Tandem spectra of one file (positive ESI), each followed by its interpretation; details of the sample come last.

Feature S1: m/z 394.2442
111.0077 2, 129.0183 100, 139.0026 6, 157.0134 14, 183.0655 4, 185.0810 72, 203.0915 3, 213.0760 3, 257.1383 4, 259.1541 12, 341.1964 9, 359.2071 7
Likely formula C18H32O8 ([M+NH4]+, ion C18H36NO8+). Likely class: Carboxylic acids and derivatives. Retention 9.4 min.
Assigned peaks: 129.0183 = C5H5O4+ | 157.0134 = C6H5O5+ | 183.0655 = C9H11O4+ | 185.0810 = C9H13O4+ | 259.1541 = C13H23O5+ | 341.1964 = C18H29O6+ loss of 2 H2O + NH3 | 359.2071 = C18H31O7+ loss of H2O + NH3

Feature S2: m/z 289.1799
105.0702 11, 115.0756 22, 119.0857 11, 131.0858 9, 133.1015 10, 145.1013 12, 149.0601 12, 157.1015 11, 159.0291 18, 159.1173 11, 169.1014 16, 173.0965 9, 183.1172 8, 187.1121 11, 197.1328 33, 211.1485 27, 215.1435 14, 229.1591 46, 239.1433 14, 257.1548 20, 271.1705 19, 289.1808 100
The ion is C18H25O3+. Retention 9.4 min.
Assigned peaks: 105.0702 = C8H9+ | 115.0756 = C6H11O2+ | 119.0857 = C9H11+ | 131.0858 = C10H11+ | 133.1015 = C10H13+ | 145.1013 = C11H13+ | 149.0601 = C9H9O2+ | 157.1015 = C12H13+ | 159.1173 = C12H15+ | 169.1014 = C13H13+ | 173.0965 = C12H13O+ | 183.1172 = C14H15+ | 187.1121 = C13H15O+ | 197.1328 = C15H17+ loss of C3H8O3 | 211.1485 = C16H19+ loss of C2H6O3 | 215.1435 = C15H19O+ loss of C3H6O2 | 229.1591 = C16H21O+ loss of C2H4O2 | 239.1433 = C17H19O+ loss of CH6O2 | 257.1548 = C17H21O2+ loss of CH4O | 271.1705 = C18H23O2+ loss of H2O | 289.1808 = precursor

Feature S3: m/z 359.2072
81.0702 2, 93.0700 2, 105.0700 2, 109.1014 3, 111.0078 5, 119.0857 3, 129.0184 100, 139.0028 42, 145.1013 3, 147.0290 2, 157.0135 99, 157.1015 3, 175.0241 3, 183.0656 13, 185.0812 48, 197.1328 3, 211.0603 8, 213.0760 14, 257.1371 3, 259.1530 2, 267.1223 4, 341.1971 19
The ion is C18H31O7+. Likely class: Carboxylic acids and derivatives. Retention 9.4 min.
Assigned peaks: 111.0078 = C5H3O3+ | 129.0184 = C5H5O4+ | 157.0135 = C6H5O5+ | 183.0656 = C9H11O4+ | 185.0812 = C9H13O4+ | 213.0760 = C10H13O5+ | 341.1971 = C18H29O6+ loss of H2O

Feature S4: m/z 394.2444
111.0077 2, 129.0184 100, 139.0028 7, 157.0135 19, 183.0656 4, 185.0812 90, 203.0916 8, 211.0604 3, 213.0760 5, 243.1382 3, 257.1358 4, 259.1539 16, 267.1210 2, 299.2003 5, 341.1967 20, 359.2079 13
Likely formula C18H32O8 ([M+NH4]+, ion C18H36NO8+). Likely class: Carboxylic acids and derivatives. Retention 9.5 min.
Assigned peaks: 129.0184 = C5H5O4+ | 157.0135 = C6H5O5+ | 185.0812 = C9H13O4+ | 203.0916 = C9H15O5+ | 213.0760 = C10H13O5+ | 259.1539 = C13H23O5+ | 341.1967 = C18H29O6+ loss of 2 H2O + NH3 | 359.2079 = C18H31O7+ loss of H2O + NH3

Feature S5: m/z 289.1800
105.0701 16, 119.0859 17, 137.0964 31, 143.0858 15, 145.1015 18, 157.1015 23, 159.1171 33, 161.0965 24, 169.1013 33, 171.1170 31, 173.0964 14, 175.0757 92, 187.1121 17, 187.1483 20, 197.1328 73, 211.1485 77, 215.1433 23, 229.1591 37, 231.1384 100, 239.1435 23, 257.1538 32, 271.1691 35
The ion is C18H25O3+. Retention 9.5 min.
Assigned peaks: 105.0701 = C8H9+ | 119.0859 = C9H11+ | 137.0964 = C9H13O+ | 143.0858 = C11H11+ | 145.1015 = C11H13+ | 157.1015 = C12H13+ | 159.1171 = C12H15+ | 161.0965 = C11H13O+ | 169.1013 = C13H13+ | 171.1170 = C13H15+ | 173.0964 = C12H13O+ | 175.0757 = C11H11O2+ | 187.1121 = C13H15O+ | 187.1483 = C14H19+ | 197.1328 = C15H17+ loss of C3H8O3 | 211.1485 = C16H19+ loss of C2H6O3 | 215.1433 = C15H19O+ loss of C3H6O2 | 229.1591 = C16H21O+ loss of C2H4O2 | 231.1384 = C15H19O2+ loss of C3H6O | 239.1435 = C17H19O+ loss of CH6O2 | 257.1538 = C17H21O2+ loss of CH4O | 271.1691 = C18H23O2+ loss of H2O

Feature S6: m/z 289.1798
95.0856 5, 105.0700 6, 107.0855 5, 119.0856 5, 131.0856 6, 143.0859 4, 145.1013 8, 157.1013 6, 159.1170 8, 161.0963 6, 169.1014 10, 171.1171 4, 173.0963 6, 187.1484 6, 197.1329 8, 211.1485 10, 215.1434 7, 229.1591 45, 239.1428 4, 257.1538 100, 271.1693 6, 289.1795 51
The ion is C18H25O3+. Retention 9.7 min.
Assigned peaks: 95.0856 = C7H11+ | 105.0700 = C8H9+ | 107.0855 = C8H11+ | 119.0856 = C9H11+ | 131.0856 = C10H11+ | 143.0859 = C11H11+ | 145.1013 = C11H13+ | 157.1013 = C12H13+ | 159.1170 = C12H15+ | 161.0963 = C11H13O+ | 169.1014 = C13H13+ | 171.1171 = C13H15+ | 173.0963 = C12H13O+ | 187.1484 = C14H19+ | 197.1329 = C15H17+ loss of C3H8O3 | 211.1485 = C16H19+ loss of C2H6O3 | 215.1434 = C15H19O+ loss of C3H6O2 | 229.1591 = C16H21O+ loss of C2H4O2 | 239.1428 = C17H19O+ loss of CH6O2 | 257.1538 = C17H21O2+ loss of CH4O | 271.1693 = C18H23O2+ loss of H2O | 289.1795 = precursor

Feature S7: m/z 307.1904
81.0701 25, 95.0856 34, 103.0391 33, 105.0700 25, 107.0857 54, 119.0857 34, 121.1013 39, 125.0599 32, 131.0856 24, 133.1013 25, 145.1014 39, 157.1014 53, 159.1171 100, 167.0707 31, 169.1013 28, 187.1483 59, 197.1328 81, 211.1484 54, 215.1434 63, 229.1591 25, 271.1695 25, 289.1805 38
The ion is C18H27O4+. Retention 9.7 min.
Assigned peaks: 81.0701 = C6H9+ | 95.0856 = C7H11+ | 103.0391 = C4H7O3+ | 105.0700 = C8H9+ | 107.0857 = C8H11+ | 119.0857 = C9H11+ | 121.1013 = C9H13+ | 125.0599 = C7H9O2+ | 131.0856 = C10H11+ | 133.1013 = C10H13+ | 145.1014 = C11H13+ | 157.1014 = C12H13+ | 159.1171 = C12H15+ | 167.0707 = C9H11O3+ | 187.1483 = C14H19+ | 197.1328 = C15H17+ | 211.1484 = C16H19+ loss of C2H8O4 | 215.1434 = C15H19O+ loss of C3H8O3 | 229.1591 = C16H21O+ loss of C2H6O3 | 271.1695 = C18H23O2+ loss of 2 H2O | 289.1805 = C18H25O3+ loss of H2O

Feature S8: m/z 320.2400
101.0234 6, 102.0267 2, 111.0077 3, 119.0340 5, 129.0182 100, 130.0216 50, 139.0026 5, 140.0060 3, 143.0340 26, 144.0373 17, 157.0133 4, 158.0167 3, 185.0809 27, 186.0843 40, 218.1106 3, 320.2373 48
No annotation. Retention 9.7 min.

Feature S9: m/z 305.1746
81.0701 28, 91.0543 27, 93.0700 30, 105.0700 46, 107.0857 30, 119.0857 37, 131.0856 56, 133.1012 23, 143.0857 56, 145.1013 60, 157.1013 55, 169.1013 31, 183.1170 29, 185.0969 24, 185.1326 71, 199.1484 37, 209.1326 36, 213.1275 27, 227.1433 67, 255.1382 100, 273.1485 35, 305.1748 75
The ion is C18H25O4+. Retention 9.9 min.
Assigned peaks: 81.0701 = C6H9+ | 91.0543 = C7H7+ | 93.0700 = C7H9+ | 105.0700 = C8H9+ | 107.0857 = C8H11+ | 119.0857 = C9H11+ | 131.0856 = C10H11+ | 133.1012 = C10H13+ | 143.0857 = C11H11+ | 145.1013 = C11H13+ | 157.1013 = C12H13+ | 169.1013 = C13H13+ | 183.1170 = C14H15+ | 185.0969 = C13H13O+ | 185.1326 = C14H17+ | 199.1484 = C15H19+ | 209.1326 = C16H17+ loss of C2H8O4 | 213.1275 = C15H17O+ loss of C3H8O3 | 227.1433 = C16H19O+ loss of C2H6O3 | 255.1382 = C17H19O2+ loss of CH6O2 | 273.1485 = C17H21O3+ loss of CH4O | 305.1748 = precursor

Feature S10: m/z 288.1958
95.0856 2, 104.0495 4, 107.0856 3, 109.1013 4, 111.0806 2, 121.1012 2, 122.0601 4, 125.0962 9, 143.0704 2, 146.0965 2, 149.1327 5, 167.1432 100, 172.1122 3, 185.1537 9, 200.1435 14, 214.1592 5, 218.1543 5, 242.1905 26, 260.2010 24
The ion is C18H26NO2+. Retention 9.9 min.
Assigned peaks: 104.0495 = C7H6N+ | 122.0601 = C7H8NO+ | 125.0962 = C8H13O+ | 149.1327 = C11H17+ | 167.1432 = C11H19O+ | 185.1537 = C11H21O2+ | 200.1435 = C14H18N+ loss of C4H8O2 | 214.1592 = C15H20N+ loss of C3H6O2 | 218.1543 = C14H20NO+ loss of C4H6O | 242.1905 = C17H24N+ loss of CH2O2 | 260.2010 = C17H26NO+ loss of CO

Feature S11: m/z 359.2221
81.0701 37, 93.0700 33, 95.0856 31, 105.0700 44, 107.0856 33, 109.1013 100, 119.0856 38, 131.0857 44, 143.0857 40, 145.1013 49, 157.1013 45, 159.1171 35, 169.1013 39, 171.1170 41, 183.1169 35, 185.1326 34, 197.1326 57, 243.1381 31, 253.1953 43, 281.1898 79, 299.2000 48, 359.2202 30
The ion is C22H31O4+. Retention 9.9 min.
Assigned peaks: 81.0701 = C6H9+ | 93.0700 = C7H9+ | 95.0856 = C7H11+ | 105.0700 = C8H9+ | 107.0856 = C8H11+ | 109.1013 = C8H13+ | 119.0856 = C9H11+ | 131.0857 = C10H11+ | 143.0857 = C11H11+ | 145.1013 = C11H13+ | 157.1013 = C12H13+ | 159.1171 = C12H15+ | 169.1013 = C13H13+ | 171.1170 = C13H15+ | 183.1169 = C14H15+ | 185.1326 = C14H17+ | 197.1326 = C15H17+ | 243.1381 = C16H19O2+ | 253.1953 = C19H25+ | 281.1898 = C20H25O+ loss of C2H6O3 | 299.2000 = C20H27O2+ loss of C2H4O2 | 359.2202 = precursor

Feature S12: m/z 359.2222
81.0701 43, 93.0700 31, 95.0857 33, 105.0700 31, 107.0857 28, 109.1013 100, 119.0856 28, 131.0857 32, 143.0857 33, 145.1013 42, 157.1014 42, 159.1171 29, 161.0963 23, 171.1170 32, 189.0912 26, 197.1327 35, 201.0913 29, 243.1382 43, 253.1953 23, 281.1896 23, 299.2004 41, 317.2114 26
The ion is C22H31O4+. Retention 10.0 min.
Assigned peaks: 81.0701 = C6H9+ | 93.0700 = C7H9+ | 95.0857 = C7H11+ | 105.0700 = C8H9+ | 107.0857 = C8H11+ | 109.1013 = C8H13+ | 119.0856 = C9H11+ | 131.0857 = C10H11+ | 143.0857 = C11H11+ | 145.1013 = C11H13+ | 157.1014 = C12H13+ | 159.1171 = C12H15+ | 161.0963 = C11H13O+ | 171.1170 = C13H15+ | 189.0912 = C12H13O2+ | 197.1327 = C15H17+ | 201.0913 = C13H13O2+ | 243.1382 = C16H19O2+ | 253.1953 = C19H25+ | 281.1896 = C20H25O+ loss of C2H6O3 | 299.2004 = C20H27O2+ loss of C2H4O2 | 317.2114 = C20H29O3+ loss of C2H2O

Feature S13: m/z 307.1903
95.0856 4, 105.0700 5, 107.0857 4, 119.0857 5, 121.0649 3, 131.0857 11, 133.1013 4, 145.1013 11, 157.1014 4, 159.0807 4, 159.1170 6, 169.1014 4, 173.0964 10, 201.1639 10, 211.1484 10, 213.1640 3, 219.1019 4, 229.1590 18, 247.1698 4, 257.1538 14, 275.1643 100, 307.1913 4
Likely formula C18H26O4 ([M+H]+, ion C18H27O4+). Retention 10.1 min.
Assigned peaks: 105.0700 = C8H9+ | 119.0857 = C9H11+ | 131.0857 = C10H11+ | 145.1013 = C11H13+ | 157.1014 = C12H13+ | 159.0807 = C11H11O+ | 159.1170 = C12H15+ | 173.0964 = C12H13O+ | 201.1639 = C15H21+ | 211.1484 = C16H19+ loss of C2H8O4 | 229.1590 = C16H21O+ loss of C2H6O3 | 257.1538 = C17H21O2+ loss of CH6O2 | 275.1643 = C17H23O3+ loss of CH4O | 307.1913 = precursor

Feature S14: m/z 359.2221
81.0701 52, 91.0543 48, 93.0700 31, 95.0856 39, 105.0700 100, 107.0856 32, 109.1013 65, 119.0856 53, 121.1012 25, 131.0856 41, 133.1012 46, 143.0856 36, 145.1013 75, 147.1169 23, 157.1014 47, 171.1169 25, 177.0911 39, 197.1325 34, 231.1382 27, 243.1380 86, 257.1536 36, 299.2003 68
The ion is C22H31O4+. Retention 10.2 min.
Assigned peaks: 81.0701 = C6H9+ | 91.0543 = C7H7+ | 93.0700 = C7H9+ | 95.0856 = C7H11+ | 105.0700 = C8H9+ | 107.0856 = C8H11+ | 109.1013 = C8H13+ | 119.0856 = C9H11+ | 121.1012 = C9H13+ | 131.0856 = C10H11+ | 133.1012 = C10H13+ | 143.0856 = C11H11+ | 145.1013 = C11H13+ | 147.1169 = C11H15+ | 157.1014 = C12H13+ | 171.1169 = C13H15+ | 177.0911 = C11H13O2+ | 197.1325 = C15H17+ | 231.1382 = C15H19O2+ | 243.1380 = C16H19O2+ | 257.1536 = C17H21O2+ | 299.2003 = C20H27O2+ loss of C2H4O2

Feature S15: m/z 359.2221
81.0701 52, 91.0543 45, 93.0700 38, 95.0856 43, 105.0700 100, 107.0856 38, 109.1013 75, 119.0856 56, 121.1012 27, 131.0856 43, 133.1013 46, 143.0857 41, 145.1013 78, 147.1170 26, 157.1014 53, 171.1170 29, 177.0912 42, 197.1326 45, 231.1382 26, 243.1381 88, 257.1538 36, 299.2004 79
The ion is C22H31O4+. Retention 10.3 min.
Assigned peaks: 81.0701 = C6H9+ | 91.0543 = C7H7+ | 93.0700 = C7H9+ | 95.0856 = C7H11+ | 105.0700 = C8H9+ | 107.0856 = C8H11+ | 109.1013 = C8H13+ | 119.0856 = C9H11+ | 121.1012 = C9H13+ | 131.0856 = C10H11+ | 133.1013 = C10H13+ | 143.0857 = C11H11+ | 145.1013 = C11H13+ | 147.1170 = C11H15+ | 157.1014 = C12H13+ | 171.1170 = C13H15+ | 177.0912 = C11H13O2+ | 197.1326 = C15H17+ | 231.1382 = C15H19O2+ | 243.1381 = C16H19O2+ | 257.1538 = C17H21O2+ | 299.2004 = C20H27O2+ loss of C2H4O2

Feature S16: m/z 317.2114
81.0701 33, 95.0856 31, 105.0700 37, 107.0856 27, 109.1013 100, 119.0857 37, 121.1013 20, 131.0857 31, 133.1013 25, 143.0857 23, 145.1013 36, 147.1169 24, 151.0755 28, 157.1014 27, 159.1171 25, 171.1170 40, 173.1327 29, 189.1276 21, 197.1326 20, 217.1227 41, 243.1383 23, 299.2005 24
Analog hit: a known compound | CC(=CCO)CCC1C(C)(O)CCC2C(C)(C(=O)O)CCCC12C | [M+H-H2O]+ | delta -4.0313 | -H4. (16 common, 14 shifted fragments) Ion formula C20H29O3+. The link is tentative. Retention 10.3 min.
Assigned peaks: 81.0701 = C6H9+ | 95.0856 = C7H11+ | 105.0700 = C8H9+ | 107.0856 = C8H11+ | 109.1013 = C8H13+ | 119.0857 = C9H11+ | 121.1013 = C9H13+ | 131.0857 = C10H11+ | 133.1013 = C10H13+ | 143.0857 = C11H11+ | 145.1013 = C11H13+ | 147.1169 = C11H15+ | 157.1014 = C12H13+ | 159.1171 = C12H15+ | 171.1170 = C13H15+ | 173.1327 = C13H17+ | 189.1276 = C13H17O+ | 197.1326 = C15H17+ | 217.1227 = C14H17O2+ | 243.1383 = C16H19O2+ loss of C4H10O | 299.2005 = C20H27O2+ loss of H2O

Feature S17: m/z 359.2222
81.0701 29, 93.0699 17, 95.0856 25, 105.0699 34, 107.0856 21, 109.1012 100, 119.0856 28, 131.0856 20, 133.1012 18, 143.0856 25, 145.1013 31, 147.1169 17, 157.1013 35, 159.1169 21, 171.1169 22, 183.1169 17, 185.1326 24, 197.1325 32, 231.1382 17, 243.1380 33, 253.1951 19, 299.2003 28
The ion is C22H31O4+. Retention 10.4 min.
Assigned peaks: 81.0701 = C6H9+ | 93.0699 = C7H9+ | 95.0856 = C7H11+ | 105.0699 = C8H9+ | 107.0856 = C8H11+ | 109.1012 = C8H13+ | 119.0856 = C9H11+ | 131.0856 = C10H11+ | 133.1012 = C10H13+ | 143.0856 = C11H11+ | 145.1013 = C11H13+ | 147.1169 = C11H15+ | 157.1013 = C12H13+ | 159.1169 = C12H15+ | 171.1169 = C13H15+ | 183.1169 = C14H15+ | 185.1326 = C14H17+ | 197.1325 = C15H17+ | 231.1382 = C15H19O2+ | 243.1380 = C16H19O2+ | 253.1951 = C19H25+ | 299.2003 = C20H27O2+ loss of C2H4O2

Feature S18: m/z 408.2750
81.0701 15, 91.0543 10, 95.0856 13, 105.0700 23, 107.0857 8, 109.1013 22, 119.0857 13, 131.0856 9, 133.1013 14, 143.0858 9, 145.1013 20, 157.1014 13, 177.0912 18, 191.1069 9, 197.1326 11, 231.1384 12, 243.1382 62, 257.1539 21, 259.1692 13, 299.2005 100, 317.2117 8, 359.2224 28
Likely formula C23H34O5 ([M+NH4]+, ion C23H38NO5+). Retention 10.4 min.
Assigned peaks: 81.0701 = C6H9+ | 91.0543 = C7H7+ | 95.0856 = C7H11+ | 105.0700 = C8H9+ | 107.0857 = C8H11+ | 109.1013 = C8H13+ | 119.0857 = C9H11+ | 131.0856 = C10H11+ | 133.1013 = C10H13+ | 143.0858 = C11H11+ | 145.1013 = C11H13+ | 157.1014 = C12H13+ | 177.0912 = C11H13O2+ | 191.1069 = C12H15O2+ | 197.1326 = C15H17+ | 231.1384 = C15H19O2+ | 259.1692 = C17H23O2+ | 299.2005 = C20H27O2+ | 317.2117 = C20H29O3+ loss of C3H9NO2 | 359.2224 = C22H31O4+ loss of CH7NO

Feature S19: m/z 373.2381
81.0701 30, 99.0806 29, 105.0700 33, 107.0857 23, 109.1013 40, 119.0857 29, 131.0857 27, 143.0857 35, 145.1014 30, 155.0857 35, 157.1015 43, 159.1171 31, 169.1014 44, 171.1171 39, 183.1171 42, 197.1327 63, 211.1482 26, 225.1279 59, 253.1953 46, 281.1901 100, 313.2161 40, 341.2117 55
The ion is C23H33O4+. Retention 10.8 min.
Assigned peaks: 81.0701 = C6H9+ | 99.0806 = C6H11O+ | 105.0700 = C8H9+ | 107.0857 = C8H11+ | 109.1013 = C8H13+ | 119.0857 = C9H11+ | 131.0857 = C10H11+ | 143.0857 = C11H11+ | 145.1014 = C11H13+ | 155.0857 = C12H11+ | 157.1015 = C12H13+ | 159.1171 = C12H15+ | 169.1014 = C13H13+ | 171.1171 = C13H15+ | 183.1171 = C14H15+ | 197.1327 = C15H17+ | 211.1482 = C16H19+ | 225.1279 = C16H17O+ | 253.1953 = C19H25+ | 281.1901 = C20H25O+ loss of C3H8O3 | 313.2161 = C21H29O2+ loss of C2H4O2 | 341.2117 = C22H29O3+ loss of CH4O

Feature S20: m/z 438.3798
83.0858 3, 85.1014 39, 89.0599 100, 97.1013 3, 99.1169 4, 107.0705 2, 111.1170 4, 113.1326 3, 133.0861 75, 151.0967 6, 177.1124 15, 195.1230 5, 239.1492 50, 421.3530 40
Likely formula C23H48O6 ([M+NH4]+, ion C23H52NO6+). Likely class: Organooxygen compounds. Retention 10.8 min.
Possible structures for C23H48O6 [M+NH4]+ (probability): 2-[2-[2-[2-(2-tridecoxyethoxy)ethoxy]ethoxy]ethoxy]ethanol, CCCCCCCCCCCCCOCCOCCOCCOCCOCCO, p=30% | something else, p=70%
Assigned peaks: 85.1014 = C6H13+ | 151.0967 = C6H15O4+ | 195.1230 = C8H19O5+ | 239.1492 = C10H23O6+ | 421.3530 = C23H49O6+ loss of NH3

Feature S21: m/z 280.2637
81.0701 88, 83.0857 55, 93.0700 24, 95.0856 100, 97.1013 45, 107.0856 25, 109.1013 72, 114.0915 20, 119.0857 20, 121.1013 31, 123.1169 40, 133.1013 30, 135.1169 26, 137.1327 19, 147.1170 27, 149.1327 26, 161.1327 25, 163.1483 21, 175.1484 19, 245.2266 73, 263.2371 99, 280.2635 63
The ion is C18H34NO+. Likely class: Fatty Acyls. Retention 10.9 min.
Assigned peaks: 81.0701 = C6H9+ | 83.0857 = C6H11+ | 93.0700 = C7H9+ | 95.0856 = C7H11+ | 97.1013 = C7H13+ | 107.0856 = C8H11+ | 109.1013 = C8H13+ | 114.0915 = C6H12NO+ | 119.0857 = C9H11+ | 121.1013 = C9H13+ | 123.1169 = C9H15+ | 133.1013 = C10H13+ | 135.1169 = C10H15+ | 137.1327 = C10H17+ | 147.1170 = C11H15+ | 149.1327 = C11H17+ | 163.1483 = C12H19+ | 245.2266 = C18H29+ loss of H2O + NH3 | 263.2371 = C18H31O+ loss of NH3 | 280.2635 = precursor

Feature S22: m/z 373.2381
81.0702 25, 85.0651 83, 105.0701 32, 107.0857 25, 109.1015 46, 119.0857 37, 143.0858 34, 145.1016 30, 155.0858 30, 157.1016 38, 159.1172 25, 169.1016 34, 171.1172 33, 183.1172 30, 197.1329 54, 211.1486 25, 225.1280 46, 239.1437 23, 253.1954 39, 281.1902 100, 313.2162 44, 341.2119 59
The ion is C23H33O4+. Retention 10.9 min.
Assigned peaks: 81.0702 = C6H9+ | 85.0651 = C5H9O+ | 105.0701 = C8H9+ | 107.0857 = C8H11+ | 109.1015 = C8H13+ | 119.0857 = C9H11+ | 143.0858 = C11H11+ | 145.1016 = C11H13+ | 155.0858 = C12H11+ | 157.1016 = C12H13+ | 159.1172 = C12H15+ | 169.1016 = C13H13+ | 171.1172 = C13H15+ | 183.1172 = C14H15+ | 197.1329 = C15H17+ | 211.1486 = C16H19+ | 225.1280 = C16H17O+ | 239.1437 = C17H19O+ | 253.1954 = C19H25+ | 281.1902 = C20H25O+ loss of C3H8O3 | 313.2162 = C21H29O2+ loss of C2H4O2 | 341.2119 = C22H29O3+ loss of CH4O

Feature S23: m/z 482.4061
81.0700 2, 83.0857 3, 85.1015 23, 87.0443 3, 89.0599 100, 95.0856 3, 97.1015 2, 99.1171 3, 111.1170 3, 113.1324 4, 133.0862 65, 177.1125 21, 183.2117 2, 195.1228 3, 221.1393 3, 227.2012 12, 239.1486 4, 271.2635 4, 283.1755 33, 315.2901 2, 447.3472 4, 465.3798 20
Likely formula C25H52O7 ([M+NH4]+, ion C25H56NO7+). Likely class: Organooxygen compounds. Retention 11.0 min.
Possible structures for C25H52O7 [M+NH4]+ (probability): CCCCCCCCCCCCCOCCOCCOCCOCCOCCOCCO, p=30% | CC(C)CCCCCCCCCCOCCOCCOCCOCCOCCOCCO, p=9% | something else, p=61%
Assigned peaks: 85.1015 = C6H13+ | 227.2012 = C14H27O2+ | 283.1755 = C12H27O7+ | 465.3798 = C25H53O7+ loss of NH3

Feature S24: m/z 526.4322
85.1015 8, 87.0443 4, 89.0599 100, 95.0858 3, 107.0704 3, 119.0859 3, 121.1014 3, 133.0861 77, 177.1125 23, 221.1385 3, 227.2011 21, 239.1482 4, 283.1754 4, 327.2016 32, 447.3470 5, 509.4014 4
Likely formula C27H56O8 ([M+NH4]+, ion C27H60NO8+). Likely class: Organooxygen compounds. Retention 11.0 min.
Possible structures for C27H56O8 [M+NH4]+ (probability): CCCCCCCCCCCCCOCCOCCOCCOCCOCCOCCOCCO, p=19% | CCCCCCCCCCCC(C)OCCOCCOCCOCCOCCOCCOCCO (in silico), p=10% | something else, p=71%
Assigned peaks: 85.1015 = C6H13+ | 227.2011 = C14H27O2+ | 327.2016 = C14H31O8+

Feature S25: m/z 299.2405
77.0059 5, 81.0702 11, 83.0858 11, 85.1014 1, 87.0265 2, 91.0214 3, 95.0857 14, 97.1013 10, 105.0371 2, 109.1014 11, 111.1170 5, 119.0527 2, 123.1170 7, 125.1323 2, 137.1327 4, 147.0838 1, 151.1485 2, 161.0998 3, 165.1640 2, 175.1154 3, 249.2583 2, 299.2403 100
Likely formula C18H34OS ([M+H]+, ion C18H35OS+). Retention 11.0 min.
Assigned peaks: 77.0059 = C2H5OS+ | 81.0702 = C6H9+ | 83.0858 = C6H11+ | 85.1014 = C6H13+ | 87.0265 = C4H7S+ | 91.0214 = C3H7OS+ | 95.0857 = C7H11+ | 97.1013 = C7H13+ | 105.0371 = C4H9OS+ | 109.1014 = C8H13+ | 111.1170 = C8H15+ | 119.0527 = C5H11OS+ | 123.1170 = C9H15+ | 125.1323 = C9H17+ | 137.1327 = C10H17+ | 147.0838 = C7H15OS+ | 151.1485 = C11H19+ | 161.0998 = C8H17OS+ | 165.1640 = C12H21+ | 175.1154 = C9H19OS+ | 249.2583 = C18H33+ loss of H2OS | 299.2403 = precursor

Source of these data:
Study organism: Coral reef
Setting: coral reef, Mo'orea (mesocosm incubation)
Material: seawater exudate (dissolved organic matter)
Data set: IIN - Coral Reef Metabolites Moorea
